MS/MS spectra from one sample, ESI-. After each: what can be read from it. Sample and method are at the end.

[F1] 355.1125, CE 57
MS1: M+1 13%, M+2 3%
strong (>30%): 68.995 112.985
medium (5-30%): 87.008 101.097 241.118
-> Likely formula C11H18N2O4 ([M+CF3COO]-, ion C13H18F3N2O6-). Another ion of the same compound would help confirm this. tR 95 s.
Peak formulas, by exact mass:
- 112.985 = C2F3O2-
- 101.097 = C6H13O-
- 87.008 = C3H3O3-
- 68.995 = CF3-

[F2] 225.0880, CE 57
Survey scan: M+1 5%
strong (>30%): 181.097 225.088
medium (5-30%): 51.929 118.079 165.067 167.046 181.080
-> The ion is C10H13N2O4-. tR 93 s.
Peak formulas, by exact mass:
- 225.088 = C10H13N2O4- (precursor)
- 181.097 = C9H13N2O2- (loss of CO2)
- 167.046 = C7H7N2O3- (loss of C3H6O)
- 165.067 = C8H9N2O2- (loss of C2H4O2)

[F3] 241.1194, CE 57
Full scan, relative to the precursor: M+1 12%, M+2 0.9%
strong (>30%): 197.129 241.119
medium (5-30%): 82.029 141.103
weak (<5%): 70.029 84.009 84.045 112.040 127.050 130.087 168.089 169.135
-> Likely formula C11H18N2O4 ([M-H]-, ion C11H17N2O4-). tR 93 s.
Peak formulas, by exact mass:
- 241.119 = C11H17N2O4- (precursor)
- 197.129 = C10H17N2O2- (loss of CO2)
- 141.103 = C7H13N2O-
- 130.087 = C6H12NO2-
- 127.050 = C5H7N2O2-
- 112.040 = C5H6NO2-
- 82.029 = C4H4NO-
- 70.029 = C3H4NO-
Candidates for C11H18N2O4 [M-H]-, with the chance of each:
- Pyroglutamylleucine, CC(C)CC(NC(=O)C1CCC(=O)N1)C(=O)O, p=0.41
- PyroglutamylIsoleucine, CCC(C)C(NC(=O)C1CCC(=O)N1)C(=O)O, p=0.28
- 2-[(5-oxopyrrolidine-2-carbonyl)amino]hexanoic acid, CCCCC(NC(=O)C1CCC(=O)N1)C(=O)O, p=0.05
- other, p=0.26

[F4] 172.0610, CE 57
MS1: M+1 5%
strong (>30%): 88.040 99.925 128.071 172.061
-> Likely formula C7H11NO4 ([M-H]-, ion C7H10NO4-). tR 94 s.
Peak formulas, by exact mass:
- 172.061 = C7H10NO4- (precursor)
- 128.071 = C6H10NO2- (loss of CO2)
- 88.040 = C3H6NO2- (loss of C4H4O2)
Candidates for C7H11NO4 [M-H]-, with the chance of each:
- 2-(2-oxobutanoylamino)propanoic acid, CCC(=O)C(=O)NC(C)C(=O)O, p=0.26
- other, p=0.74

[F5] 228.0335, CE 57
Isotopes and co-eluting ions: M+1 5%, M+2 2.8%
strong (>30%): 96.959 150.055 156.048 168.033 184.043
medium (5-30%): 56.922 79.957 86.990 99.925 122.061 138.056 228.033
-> Likely formula C9H11NO4S ([M-H]-, ion C9H10NO4S-). tR 96 s.
Peak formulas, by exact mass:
- 228.033 = C9H10NO4S- (precursor)
- 184.043 = C8H10NO2S- (loss of CO2)
- 156.048 = C7H10NOS- (loss of C2O3)
- 150.055 = C8H8NO2- (loss of CH2O2S)
- 138.056 = C7H8NO2- (loss of C2H2O2S)
- 122.061 = C7H8NO-
- 96.959 = HO4S-
- 86.990 = C3H3OS-

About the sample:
MS platform: Thermo Q Exactive HF hybrid Orbitrap
Treatment: vehicle (DMSO)
Dose: 20 µM
Material: bacterial growth medium
Medium: Brain Heart Infusion
Run type: medium control
Sample: factor: DMSO2
Study: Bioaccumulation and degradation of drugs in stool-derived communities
